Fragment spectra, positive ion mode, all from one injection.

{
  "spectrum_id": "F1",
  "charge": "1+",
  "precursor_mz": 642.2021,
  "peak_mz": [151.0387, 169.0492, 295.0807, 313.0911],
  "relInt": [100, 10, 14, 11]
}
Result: Ion C28H36NO16+, likely [M+NH4]+ of C28H32O16; structure open. Confidence 0.98. Retention time: 258 s.
Annotated peaks: 151.0387 C8H7O3+ | 169.0492 C8H9O4+ | 295.0807 C14H15O7+ | 313.0911 C14H17O8+
Possible structures for C28H32O16 [M+NH4]+ (probability): COc1cc2ccc1OC1OC(COC(=O)c3ccc(c(OC)c3)OC3OC(COC2=O)C(O)C(O)C3O)C(O)C(O)C1O: 0.37 | something else: 0.63

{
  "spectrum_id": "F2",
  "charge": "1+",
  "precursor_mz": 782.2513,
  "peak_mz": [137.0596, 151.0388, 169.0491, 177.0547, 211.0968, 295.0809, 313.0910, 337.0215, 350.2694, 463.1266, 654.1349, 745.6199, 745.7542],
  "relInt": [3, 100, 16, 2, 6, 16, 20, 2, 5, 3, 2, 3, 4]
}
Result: Ion C35H44NO19+, likely [M+NH4]+ of C35H40O19; structure open. Class: Tannins. Confidence 0.96. Retention time: 268 s.
Annotated peaks: 151.0388 C8H7O3+ | 169.0491 C8H9O4+ | 211.0968 C11H15O4+ | 295.0809 C14H15O7+ | 313.0910 C14H17O8+ | 350.2694 C21H36NO3+
Possible structures for C35H40O19 [M+NH4]+ (probability): COc1cc(C(=O)OCC2OC(Oc3ccc(OC4OC(COC(=O)c5ccc(O)c(OC)c5)C(O)C(O)C4O)c(OC)c3)C(O)C(O)C2O)ccc1O: 0.13 | something else: 0.87

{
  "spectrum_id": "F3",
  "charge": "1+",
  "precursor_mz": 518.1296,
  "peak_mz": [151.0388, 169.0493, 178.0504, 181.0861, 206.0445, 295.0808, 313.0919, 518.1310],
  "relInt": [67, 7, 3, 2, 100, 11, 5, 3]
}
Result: Ion C24H24NO12+, likely [M+H]+ of C24H23NO12; structure open. Class: Tannins. Confidence 0.97. Retention time: 265 s.
Annotated peaks: 151.0388 C8H7O3+ | 169.0493 C8H9O4+ | 206.0445 C10H8NO4+ | 295.0808 C14H15O7+ | 313.0919 C14H17O8+ | 518.1310 C24H24NO12+ (precursor)

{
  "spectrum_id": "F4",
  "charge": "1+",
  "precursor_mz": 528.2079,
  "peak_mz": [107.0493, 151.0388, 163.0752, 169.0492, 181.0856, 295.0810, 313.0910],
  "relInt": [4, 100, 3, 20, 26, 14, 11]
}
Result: Ion C24H34NO12+, likely [M+NH4]+ of C24H30O12; structure open. Class: Tannins. Confidence 0.99. Retention time: 256 s.
Annotated peaks: 151.0388 C8H7O3+ | 169.0492 C8H9O4+ | 181.0856 C10H13O3+ | 295.0810 C14H15O7+ | 313.0910 C14H17O8+

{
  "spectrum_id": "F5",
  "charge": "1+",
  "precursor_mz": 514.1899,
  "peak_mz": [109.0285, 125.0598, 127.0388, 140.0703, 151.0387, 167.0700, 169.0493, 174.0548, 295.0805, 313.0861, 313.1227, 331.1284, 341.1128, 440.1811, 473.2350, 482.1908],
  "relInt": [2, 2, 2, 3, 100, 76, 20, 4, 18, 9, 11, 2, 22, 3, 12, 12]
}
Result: Ion C23H32NO12+, likely [M+NH4]+ of C23H28O12; structure open. Class: Tannins. Confidence 0.95. Retention time: 259 s.
Annotated peaks: 151.0387 C8H7O3+ | 167.0700 C9H11O3+ | 169.0493 C8H9O4+ | 174.0548 C10H8NO2+ | 295.0805 C14H15O7+
Possible structures for C23H28O12 [M+NH4]+ (probability): COc1cc(C(=O)OCC2OC(Oc3c(OC)cc(CO)cc3OC)C(O)C(O)C2O)ccc1O (in silico): 0.06 | COc1cc(C(=O)OCC2OC(Oc3cc(OC)c(OC)c(OC)c3)C(O)C(O)C2O)ccc1O: 0.04 | COc1cc(C(=O)OCC2OC(OC3OC=CC4(O)CC5OC5(C)C34)C(O)C(O)C2O)ccc1O: 0.03 | something else: 0.87

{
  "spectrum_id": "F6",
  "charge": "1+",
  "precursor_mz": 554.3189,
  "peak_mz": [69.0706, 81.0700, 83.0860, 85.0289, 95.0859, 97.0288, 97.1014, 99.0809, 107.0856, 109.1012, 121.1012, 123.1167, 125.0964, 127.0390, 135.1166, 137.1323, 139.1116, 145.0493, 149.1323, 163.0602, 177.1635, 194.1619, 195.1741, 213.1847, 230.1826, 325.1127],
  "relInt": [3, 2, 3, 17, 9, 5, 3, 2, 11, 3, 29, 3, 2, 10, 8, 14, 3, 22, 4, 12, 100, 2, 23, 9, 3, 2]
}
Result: Level 3: related to the [M+NH4]+ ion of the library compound, CC(O)C=CC1C(C)CC(OC2OC(COC3OCC(O)(CO)C3O)C(O)C(O)C2O)CC1(C)C, with +CH2O (+30.0106 Da). Likely C25H44O12, observed as [M+NH4]+. Treat the relationship as a lead only. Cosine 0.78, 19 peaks. Retention time: 252 s.
Annotated peaks: 69.0706 C5H9+ | 81.0700 C6H9+ | 83.0860 C6H11+ | 85.0289 C4H5O2+ | 95.0859 C7H11+ | 97.0288 C5H5O2+ | 99.0809 C6H11O+ | 107.0856 C8H11+ | 109.1012 C8H13+ | 121.1012 C9H13+ | 125.0964 C8H13O+ | 127.0390 C6H7O3+ | 135.1166 C10H15+ | 137.1323 C10H17+ | 139.1116 C9H15O+ | 163.0602 C6H11O5+ | 177.1635 C13H21+ | 195.1741 C13H23O+ | 213.1847 C13H25O2+ | 325.1127 C12H21O10+

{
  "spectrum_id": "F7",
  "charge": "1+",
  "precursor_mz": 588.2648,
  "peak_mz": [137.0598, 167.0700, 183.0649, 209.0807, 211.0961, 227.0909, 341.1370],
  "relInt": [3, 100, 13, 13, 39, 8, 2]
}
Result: Ion C27H42NO13+, likely [M+NH4]+ of C27H38O13; structure open. Confidence 0.99. Retention time: 253 s.
Annotated peaks: 167.0700 C9H11O3+ | 183.0649 C9H11O4+ | 209.0807 C11H13O4+ | 211.0961 C11H15O4+ | 227.0909 C11H15O5+
Possible structures for C27H38O13 [M+NH4]+ (probability): COc1cc(C(O)C(CO)Oc2c(OC)cc(CCCO)cc2OC)ccc1OC1OC(CO)C(O)C(O)C1O: 0.12 | something else: 0.88

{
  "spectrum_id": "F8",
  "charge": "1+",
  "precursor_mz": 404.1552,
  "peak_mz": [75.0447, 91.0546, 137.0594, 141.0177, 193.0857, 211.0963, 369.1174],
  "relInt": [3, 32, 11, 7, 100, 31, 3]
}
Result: Ion C17H26NO10+, likely [M+NH4]+ of C17H22O10; structure open. Class: Organooxygen compounds. Confidence 1.00. Retention time: 267 s.
Annotated peaks: 91.0546 C7H7+ | 137.0594 C8H9O2+ | 141.0177 C6H5O4+ | 193.0857 C11H13O3+ | 211.0963 C11H15O4+
Possible structures for C17H22O10 [M+NH4]+ (probability): O=C(Cc1ccccc1)OCC(CO)OC1OC(C(=O)O)C(O)C(O)C1O (in silico): 0.07 | O=C(Cc1ccccc1)OCC(O)COC1OC(C(=O)O)C(O)C(O)C1O (in silico): 0.04 | something else: 0.89

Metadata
Organism: Pachypodium succulentum
Instrument: Orbitrap Fusion
Study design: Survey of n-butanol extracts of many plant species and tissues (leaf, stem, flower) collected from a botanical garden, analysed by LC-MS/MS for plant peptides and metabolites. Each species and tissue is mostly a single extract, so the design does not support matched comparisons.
Material: stem
Setting: botanical garden, adult live plants
Project: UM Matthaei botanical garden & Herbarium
